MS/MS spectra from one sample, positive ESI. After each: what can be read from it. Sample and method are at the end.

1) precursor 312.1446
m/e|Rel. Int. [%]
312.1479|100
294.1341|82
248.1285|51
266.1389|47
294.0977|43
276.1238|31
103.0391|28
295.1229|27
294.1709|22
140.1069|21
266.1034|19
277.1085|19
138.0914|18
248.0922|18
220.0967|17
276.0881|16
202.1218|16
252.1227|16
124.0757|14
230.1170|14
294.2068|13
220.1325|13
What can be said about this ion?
C15H22NO6+; most likely C15H21NO6 as [M+H]+. No structure assigned. Eluted at 3.6 min.
Annotated peaks: 312.1479 C15H22NO6+ precursor | 294.1341 C15H20NO5+ loss of H2O | 276.1238 C15H18NO4+ loss of 2 H2O | 266.1389 C14H20NO4+ loss of CH2O2 | 252.1227 C13H18NO4+ loss of C2H4O2 | 248.1285 C14H18NO3+ loss of CH2O2 + H2O | 248.0922 C13H14NO4+ loss of C2H8O2 | 230.1170 C14H16NO2+ loss of CH6O4 | 220.1325 C13H18NO2+ loss of C2H4O4 | 220.0967 C12H14NO3+ loss of C3H8O3 | 202.1218 C13H16NO+ | 140.1069 C8H14NO+ | 138.0914 C8H12NO+ | 124.0757 C7H10NO+ | 103.0391 C4H7O3+

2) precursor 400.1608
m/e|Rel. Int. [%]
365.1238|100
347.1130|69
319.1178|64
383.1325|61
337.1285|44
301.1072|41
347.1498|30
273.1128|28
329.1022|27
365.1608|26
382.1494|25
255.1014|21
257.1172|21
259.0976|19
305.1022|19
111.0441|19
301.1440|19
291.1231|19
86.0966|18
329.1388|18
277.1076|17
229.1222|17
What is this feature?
Composition C18H26NO9+; not identified further. Eluted at 3.6 min.
Annotated peaks: 383.1325 C18H23O9+ loss of NH3 | 382.1494 C18H24NO8+ loss of H2O | 365.1238 C18H21O8+ loss of H2O + NH3 | 347.1130 C18H19O7+ loss of 2 H2O + NH3 | 337.1285 C17H21O7+ loss of CH5NO2 | 329.1022 C18H17O6+ loss of H9NO3 | 319.1178 C17H19O6+ loss of CH7NO3 | 305.1022 C16H17O6+ loss of C2H9NO3 | 301.1072 C17H17O5+ loss of CH9NO4 | 291.1231 C16H19O5+ | 277.1076 C15H17O5+ | 273.1128 C16H17O4+ | 257.1172 C16H17O3+ | 255.1014 C16H15O3+ | 229.1222 C15H17O2+ | 111.0441 C6H7O2+

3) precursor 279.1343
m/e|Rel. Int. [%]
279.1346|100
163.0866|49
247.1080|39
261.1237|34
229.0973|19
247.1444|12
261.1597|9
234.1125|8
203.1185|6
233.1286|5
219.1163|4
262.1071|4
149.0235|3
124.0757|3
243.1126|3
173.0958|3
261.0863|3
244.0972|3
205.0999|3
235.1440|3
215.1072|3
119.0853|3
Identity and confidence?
Tentative composition C14H19N2O4+. Eluted at 3.6 min.
Annotated peaks: 279.1346 C14H19N2O4+ precursor | 262.1071 C14H16NO4+ loss of NH3 | 261.1237 C14H17N2O3+ loss of H2O | 247.1080 C13H15N2O3+ loss of CH4O | 244.0972 C14H14NO3+ loss of H2O + NH3 | 243.1126 C14H15N2O2+ loss of 2 H2O | 235.1440 C13H19N2O2+ loss of CO2 | 234.1125 C13H16NO3+ loss of CH3NO | 233.1286 C13H17N2O2+ loss of CH2O2 | 229.0973 C13H13N2O2+ loss of CH6O2 | 203.1185 C12H15N2O+ loss of C2H4O3 | 173.0958 C12H13O+ | 163.0866 C9H11N2O+ | 149.0235 C8H5O3+ | 124.0757 C7H10NO+ | 119.0853 C9H11+

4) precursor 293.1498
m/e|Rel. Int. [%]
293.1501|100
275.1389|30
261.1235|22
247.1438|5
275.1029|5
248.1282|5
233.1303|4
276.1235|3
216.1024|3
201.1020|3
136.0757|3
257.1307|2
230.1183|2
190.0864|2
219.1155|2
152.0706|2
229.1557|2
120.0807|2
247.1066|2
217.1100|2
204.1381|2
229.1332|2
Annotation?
Composition C15H21N2O4+; not identified further. Eluted at 3.6 min.
Annotated peaks: 293.1501 C15H21N2O4+ precursor | 276.1235 C15H18NO4+ loss of NH3 | 275.1389 C15H19N2O3+ loss of H2O | 261.1235 C14H17N2O3+ loss of CH4O | 248.1282 C14H18NO3+ loss of CH3NO | 247.1438 C14H19N2O2+ loss of CH2O2 | 230.1183 C14H16NO2+ loss of CH5NO2 | 229.1332 C14H17N2O+ loss of CH2O2 + H2O | 216.1024 C13H14NO2+ loss of C2H7NO2 | 204.1381 C13H18NO+ loss of C2H3NO3 | 201.1020 C12H13N2O+ loss of C3H8O3 | 190.0864 C11H12NO2+ | 152.0706 C8H10NO2+ | 136.0757 C8H10NO+ | 120.0807 C8H10N+

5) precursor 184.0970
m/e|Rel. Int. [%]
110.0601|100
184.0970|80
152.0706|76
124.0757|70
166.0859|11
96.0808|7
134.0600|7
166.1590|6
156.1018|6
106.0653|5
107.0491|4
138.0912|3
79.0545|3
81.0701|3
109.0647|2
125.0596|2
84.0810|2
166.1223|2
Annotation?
Composition C9H14NO3+; not identified further. Eluted at 3.6 min.
Annotated peaks: 184.0970 C9H14NO3+ precursor | 166.0859 C9H12NO2+ loss of H2O | 156.1018 C8H14NO2+ loss of CO | 152.0706 C8H10NO2+ loss of CH4O | 134.0600 C8H8NO+ loss of CH6O2 | 124.0757 C7H10NO+ loss of C2H4O2 | 110.0601 C6H8NO+ loss of C3H6O2 | 107.0491 C7H7O+ loss of C2H7NO2 | 106.0653 C7H8N+ loss of C2H6O3 | 96.0808 C6H10N+ loss of C3H4O3

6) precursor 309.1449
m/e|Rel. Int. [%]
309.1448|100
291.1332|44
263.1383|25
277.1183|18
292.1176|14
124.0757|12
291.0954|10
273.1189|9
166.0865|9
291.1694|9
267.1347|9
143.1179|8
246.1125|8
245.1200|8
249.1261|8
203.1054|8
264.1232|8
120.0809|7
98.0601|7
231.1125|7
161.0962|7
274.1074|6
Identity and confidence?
C15H21N2O5+; most likely C15H20N2O5 as [M+H]+. No structure assigned. Eluted at 3.7 min.
Annotated peaks: 309.1448 C15H21N2O5+ precursor | 292.1176 C15H18NO5+ loss of NH3 | 291.1332 C15H19N2O4+ loss of H2O | 277.1183 C14H17N2O4+ loss of CH4O | 274.1074 C15H16NO4+ loss of H2O + NH3 | 267.1347 C13H19N2O4+ loss of C2H2O | 264.1232 C14H18NO4+ loss of CH3NO | 263.1383 C14H19N2O3+ loss of CH2O2 | 246.1125 C14H16NO3+ loss of CH5NO2 | 231.1125 C13H15N2O2+ loss of C2H6O3 | 166.0865 C9H12NO2+ | 161.0962 C11H13O+ | 143.1179 C7H15N2O+ | 124.0757 C7H10NO+ | 120.0809 C8H10N+ | 98.0601 C5H8NO+

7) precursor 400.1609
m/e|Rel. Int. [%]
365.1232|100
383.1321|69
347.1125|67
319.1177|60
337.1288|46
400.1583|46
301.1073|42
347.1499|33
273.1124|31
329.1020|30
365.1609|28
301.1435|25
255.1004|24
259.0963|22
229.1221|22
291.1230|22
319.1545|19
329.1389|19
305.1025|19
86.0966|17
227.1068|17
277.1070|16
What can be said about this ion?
C18H26NO9+; most likely C18H22O9 as [M+NH4]+. No structure assigned. Eluted at 3.7 min.
Annotated peaks: 400.1583 C18H26NO9+ precursor | 365.1232 C18H21O8+ loss of H2O + NH3 | 347.1125 C18H19O7+ loss of 2 H2O + NH3 | 337.1288 C17H21O7+ loss of CH5NO2 | 329.1020 C18H17O6+ loss of H9NO3 | 319.1177 C17H19O6+ loss of CH7NO3 | 305.1025 C16H17O6+ loss of C2H9NO3 | 301.1073 C17H17O5+ loss of CH9NO4 | 291.1230 C16H19O5+ | 277.1070 C15H17O5+ | 273.1124 C16H17O4+ | 259.0963 C15H15O4+ | 229.1221 C15H17O2+ | 227.1068 C15H15O2+

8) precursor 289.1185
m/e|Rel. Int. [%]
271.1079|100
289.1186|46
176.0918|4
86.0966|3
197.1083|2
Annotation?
C15H17N2O4+; most likely C15H16N2O4 as [M+H]+. No structure assigned. Eluted at 3.7 min.
Annotated peaks: 289.1186 C15H17N2O4+ precursor | 271.1079 C15H15N2O3+ loss of H2O

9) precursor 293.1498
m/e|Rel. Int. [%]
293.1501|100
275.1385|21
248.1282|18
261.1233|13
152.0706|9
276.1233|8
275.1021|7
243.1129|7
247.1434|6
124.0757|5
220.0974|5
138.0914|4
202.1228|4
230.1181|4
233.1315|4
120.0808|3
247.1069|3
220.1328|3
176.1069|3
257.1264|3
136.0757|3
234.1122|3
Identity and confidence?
C15H21N2O4+; most likely C15H20N2O4 as [M+H]+. No structure assigned. Eluted at 3.7 min.
Ranked candidates for C15H20N2O4 [M+H]+: Bripiodionen, CC(C)C1OC(=C2C(=O)C(CC(N)=O)N=C2O)C=CC1C: 0.06 | Epiderstatin, CC1CC(C)C(O)=NC1=CC(=O)CC1CC(=O)N=C(O)C1: 0.05 | not listed: 0.89
Annotated peaks: 293.1501 C15H21N2O4+ precursor | 276.1233 C15H18NO4+ loss of NH3 | 275.1385 C15H19N2O3+ loss of H2O | 261.1233 C14H17N2O3+ loss of CH4O | 248.1282 C14H18NO3+ loss of CH3NO | 247.1434 C14H19N2O2+ loss of CH2O2 | 247.1069 C13H15N2O3+ loss of C2H6O | 243.1129 C14H15N2O2+ loss of CH6O2 | 234.1122 C13H16NO3+ loss of C2H5NO | 230.1181 C14H16NO2+ loss of CH5NO2 | 220.1328 C13H18NO2+ loss of C2H3NO2 | 220.0974 C12H14NO3+ loss of C3H7NO | 202.1228 C13H16NO+ loss of C2H5NO3 | 176.1069 C11H14NO+ | 152.0706 C8H10NO2+ | 138.0914 C8H12NO+ | 136.0757 C8H10NO+ | 124.0757 C7H10NO+ | 120.0808 C8H10N+

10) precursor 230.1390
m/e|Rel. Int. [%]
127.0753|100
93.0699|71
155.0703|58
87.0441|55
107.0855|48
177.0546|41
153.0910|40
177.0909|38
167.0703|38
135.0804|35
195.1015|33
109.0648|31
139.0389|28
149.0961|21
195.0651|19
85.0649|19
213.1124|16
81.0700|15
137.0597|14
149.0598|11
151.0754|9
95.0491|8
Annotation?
C11H20NO4+; most likely C11H16O4 as [M+NH4]+. No structure assigned. Eluted at 3.8 min.
Annotated peaks: 213.1124 C11H17O4+ loss of NH3 | 195.1015 C11H15O3+ loss of H2O + NH3 | 177.0909 C11H13O2+ loss of 2 H2O + NH3 | 167.0703 C9H11O3+ loss of C2H9NO | 155.0703 C8H11O3+ loss of C3H9NO | 153.0910 C9H13O2+ loss of C2H7NO2 | 151.0754 C9H11O2+ loss of C2H9NO2 | 149.0961 C10H13O+ loss of CH7NO3 | 149.0598 C9H9O2+ loss of C2H11NO2 | 137.0597 C8H9O2+ loss of C3H11NO2 | 135.0804 C9H11O+ loss of C2H9NO3 | 127.0753 C7H11O2+ | 109.0648 C7H9O+ | 107.0855 C8H11+ | 95.0491 C6H7O+ | 93.0699 C7H9+ | 87.0441 C4H7O2+ | 85.0649 C5H9O+ | 81.0700 C6H9+

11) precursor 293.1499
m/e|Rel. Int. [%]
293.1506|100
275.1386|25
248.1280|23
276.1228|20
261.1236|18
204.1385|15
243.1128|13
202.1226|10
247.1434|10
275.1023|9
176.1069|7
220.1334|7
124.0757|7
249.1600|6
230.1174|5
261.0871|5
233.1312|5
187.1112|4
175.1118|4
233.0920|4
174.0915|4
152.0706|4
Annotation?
Composition C15H21N2O4+; not identified further. Eluted at 3.8 min.
Annotated peaks: 293.1506 C15H21N2O4+ precursor | 276.1228 C15H18NO4+ loss of NH3 | 275.1386 C15H19N2O3+ loss of H2O | 261.1236 C14H17N2O3+ loss of CH4O | 249.1600 C14H21N2O2+ loss of CO2 | 248.1280 C14H18NO3+ loss of CH3NO | 247.1434 C14H19N2O2+ loss of CH2O2 | 243.1128 C14H15N2O2+ loss of CH6O2 | 233.0920 C12H13N2O3+ loss of C3H8O | 230.1174 C14H16NO2+ loss of CH5NO2 | 220.1334 C13H18NO2+ loss of C2H3NO2 | 204.1385 C13H18NO+ loss of C2H3NO3 | 202.1226 C13H16NO+ loss of C2H5NO3 | 187.1112 C13H15O+ | 176.1069 C11H14NO+ | 175.1118 C12H15O+ | 174.0915 C11H12NO+ | 152.0706 C8H10NO2+ | 124.0757 C7H10NO+

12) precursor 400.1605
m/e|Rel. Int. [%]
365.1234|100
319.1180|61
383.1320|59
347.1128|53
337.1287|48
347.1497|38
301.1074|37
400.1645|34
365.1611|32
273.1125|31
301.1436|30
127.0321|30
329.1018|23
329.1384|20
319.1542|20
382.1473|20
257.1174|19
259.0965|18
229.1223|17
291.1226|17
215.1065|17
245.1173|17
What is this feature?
C18H26NO9+; most likely C18H22O9 as [M+NH4]+. No structure assigned. Eluted at 3.8 min.
Annotated peaks: 400.1645 C18H26NO9+ precursor | 365.1234 C18H21O8+ loss of H2O + NH3 | 347.1128 C18H19O7+ loss of 2 H2O + NH3 | 337.1287 C17H21O7+ loss of CH5NO2 | 329.1018 C18H17O6+ loss of H9NO3 | 319.1180 C17H19O6+ loss of CH7NO3 | 301.1074 C17H17O5+ loss of CH9NO4 | 291.1226 C16H19O5+ | 273.1125 C16H17O4+ | 259.0965 C15H15O4+ | 257.1174 C16H17O3+ | 245.1173 C15H17O3+ | 229.1223 C15H17O2+ | 215.1065 C14H15O2+

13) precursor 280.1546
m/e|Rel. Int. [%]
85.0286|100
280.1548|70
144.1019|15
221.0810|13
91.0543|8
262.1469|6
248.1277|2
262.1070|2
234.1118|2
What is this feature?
Composition C15H22NO4+; not identified further. Eluted at 3.8 min.
Annotated peaks: 280.1548 C15H22NO4+ precursor | 221.0810 C12H13O4+ loss of C3H9N | 144.1019 C7H14NO2+ | 91.0543 C7H7+ | 85.0286 C4H5O2+

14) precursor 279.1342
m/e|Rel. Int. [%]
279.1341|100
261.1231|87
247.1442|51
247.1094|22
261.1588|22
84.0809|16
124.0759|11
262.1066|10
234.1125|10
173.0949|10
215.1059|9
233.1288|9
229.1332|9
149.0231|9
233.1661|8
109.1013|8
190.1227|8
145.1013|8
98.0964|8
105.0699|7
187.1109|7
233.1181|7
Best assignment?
C14H19N2O4+; most likely C14H18N2O4 as [M+H]+. No structure assigned. Eluted at 3.9 min.
Annotated peaks: 279.1341 C14H19N2O4+ precursor | 262.1066 C14H16NO4+ loss of NH3 | 261.1231 C14H17N2O3+ loss of H2O | 234.1125 C13H16NO3+ loss of CH3NO | 233.1288 C13H17N2O2+ loss of CH2O2 | 190.1227 C12H16NO+ loss of C2H3NO3 | 187.1109 C13H15O+ loss of CH4N2O3 | 149.0231 C8H5O3+ | 145.1013 C11H13+ | 124.0759 C7H10NO+ | 109.1013 C8H13+ | 105.0699 C8H9+ | 98.0964 C6H12N+ | 84.0809 C5H10N+

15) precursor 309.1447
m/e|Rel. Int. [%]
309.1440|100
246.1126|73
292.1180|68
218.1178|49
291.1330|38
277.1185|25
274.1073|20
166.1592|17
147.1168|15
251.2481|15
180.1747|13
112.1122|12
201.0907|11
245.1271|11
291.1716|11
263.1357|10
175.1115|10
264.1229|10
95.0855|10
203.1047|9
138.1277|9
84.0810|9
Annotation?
Composition C15H21N2O5+; not identified further. Eluted at 3.9 min.
Annotated peaks: 309.1440 C15H21N2O5+ precursor | 292.1180 C15H18NO5+ loss of NH3 | 291.1330 C15H19N2O4+ loss of H2O | 277.1185 C14H17N2O4+ loss of CH4O | 274.1073 C15H16NO4+ loss of H2O + NH3 | 264.1229 C14H18NO4+ loss of CH3NO | 246.1126 C14H16NO3+ loss of CH5NO2 | 218.1178 C13H16NO2+ loss of C2H5NO3 | 201.0907 C13H13O2+ | 175.1115 C12H15O+ | 147.1168 C11H15+ | 138.1277 C9H16N+ | 112.1122 C7H14N+ | 95.0855 C7H11+ | 84.0810 C5H10N+

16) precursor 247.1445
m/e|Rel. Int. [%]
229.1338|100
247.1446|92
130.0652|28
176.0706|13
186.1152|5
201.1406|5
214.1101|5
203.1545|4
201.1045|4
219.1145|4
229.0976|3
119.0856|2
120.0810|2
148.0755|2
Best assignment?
Composition C14H19N2O2+; not identified further. Eluted at 3.9 min.
Annotated peaks: 247.1446 C14H19N2O2+ precursor | 229.1338 C14H17N2O+ loss of H2O | 203.1545 C13H19N2+ loss of CO2 | 176.0706 C10H10NO2+ loss of C4H9N | 130.0652 C9H8N+

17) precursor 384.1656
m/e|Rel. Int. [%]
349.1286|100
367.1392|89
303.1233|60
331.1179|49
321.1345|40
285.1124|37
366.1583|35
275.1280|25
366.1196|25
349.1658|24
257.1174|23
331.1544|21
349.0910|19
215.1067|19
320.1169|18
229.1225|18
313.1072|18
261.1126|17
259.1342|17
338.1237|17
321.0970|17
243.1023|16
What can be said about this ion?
C18H26NO8+; most likely C18H22O8 as [M+NH4]+. No structure assigned. Eluted at 3.9 min.
Annotated peaks: 367.1392 C18H23O8+ loss of NH3 | 349.1286 C18H21O7+ loss of H2O + NH3 | 338.1237 C16H20NO7+ loss of C2H6O | 331.1179 C18H19O6+ loss of 2 H2O + NH3 | 321.0970 C16H17O7+ loss of C2H9NO | 313.1072 C18H17O5+ loss of H9NO3 | 303.1233 C17H19O5+ loss of CH7NO3 | 285.1124 C17H17O4+ loss of CH9NO4 | 275.1280 C16H19O4+ | 261.1126 C15H17O4+ | 257.1174 C16H17O3+ | 243.1023 C15H15O3+ | 229.1225 C15H17O2+ | 215.1067 C14H15O2+

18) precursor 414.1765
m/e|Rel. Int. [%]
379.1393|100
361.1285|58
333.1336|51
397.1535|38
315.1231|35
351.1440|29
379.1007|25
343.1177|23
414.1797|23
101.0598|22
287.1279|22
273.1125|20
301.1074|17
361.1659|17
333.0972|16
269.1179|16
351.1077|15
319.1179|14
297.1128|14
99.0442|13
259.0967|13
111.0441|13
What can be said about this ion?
Composition C19H28NO9+; not identified further. Eluted at 3.9 min.
Annotated peaks: 414.1797 C19H28NO9+ precursor | 379.1393 C19H23O8+ loss of H2O + NH3 | 361.1285 C19H21O7+ loss of 2 H2O + NH3 | 351.1440 C18H23O7+ loss of CH5NO2 | 351.1077 C17H19O8+ loss of C2H9NO | 343.1177 C19H19O6+ loss of H9NO3 | 333.1336 C18H21O6+ loss of CH7NO3 | 333.0972 C17H17O7+ loss of C2H11NO2 | 319.1179 C17H19O6+ loss of C2H9NO3 | 315.1231 C18H19O5+ loss of CH9NO4 | 301.1074 C17H17O5+ | 297.1128 C18H17O4+ | 287.1279 C17H19O4+ | 273.1125 C16H17O4+ | 269.1179 C17H17O3+ | 111.0441 C6H7O2+ | 101.0598 C5H9O2+ | 99.0442 C5H7O2+

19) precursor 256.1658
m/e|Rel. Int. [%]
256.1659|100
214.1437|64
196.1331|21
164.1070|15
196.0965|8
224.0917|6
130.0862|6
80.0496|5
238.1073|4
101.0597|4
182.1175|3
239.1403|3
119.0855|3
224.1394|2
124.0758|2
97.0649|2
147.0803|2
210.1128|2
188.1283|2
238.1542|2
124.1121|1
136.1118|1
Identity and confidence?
C12H22N3O3+; most likely C12H21N3O3 as [M+H]+. No structure assigned. Eluted at 4.0 min.
Annotated peaks: 256.1659 C12H22N3O3+ precursor | 214.1437 C11H20NO3+ loss of CH2N2 | 196.1331 C11H18NO2+ loss of CH4N2O | 196.0965 C10H14NO3+ loss of C2H8N2 | 182.1175 C10H16NO2+ loss of C2H6N2O | 164.1070 C10H14NO+ loss of C2H8N2O2 | 130.0862 C6H12NO2+ | 119.0855 C9H11+ | 101.0597 C5H9O2+ | 80.0496 C5H6N+

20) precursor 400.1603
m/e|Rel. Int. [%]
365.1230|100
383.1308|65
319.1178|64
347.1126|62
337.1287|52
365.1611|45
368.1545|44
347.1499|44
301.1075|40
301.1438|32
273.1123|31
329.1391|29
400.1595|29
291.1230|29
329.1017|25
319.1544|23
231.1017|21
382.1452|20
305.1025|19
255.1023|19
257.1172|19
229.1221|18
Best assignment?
C18H26NO9+; most likely C18H22O9 as [M+NH4]+. No structure assigned. Eluted at 4.0 min.
Annotated peaks: 400.1595 C18H26NO9+ precursor | 365.1230 C18H21O8+ loss of H2O + NH3 | 347.1126 C18H19O7+ loss of 2 H2O + NH3 | 337.1287 C17H21O7+ loss of CH5NO2 | 329.1017 C18H17O6+ loss of H9NO3 | 319.1178 C17H19O6+ loss of CH7NO3 | 305.1025 C16H17O6+ loss of C2H9NO3 | 301.1075 C17H17O5+ loss of CH9NO4 | 291.1230 C16H19O5+ | 273.1123 C16H17O4+ | 257.1172 C16H17O3+ | 255.1023 C16H15O3+ | 231.1017 C14H15O3+ | 229.1221 C15H17O2+

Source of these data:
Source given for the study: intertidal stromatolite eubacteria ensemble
MS platform: Q Exactive
This injection: material: pool water (dissolved organic matter); site: S9; method: C18 reverse phase, positive ESI, Q Exactive; setting: marine water
Project: South African (Nov 2018) stromatolites Dissolved Organic Matter analysis of Schoenmakerskop barrage pool
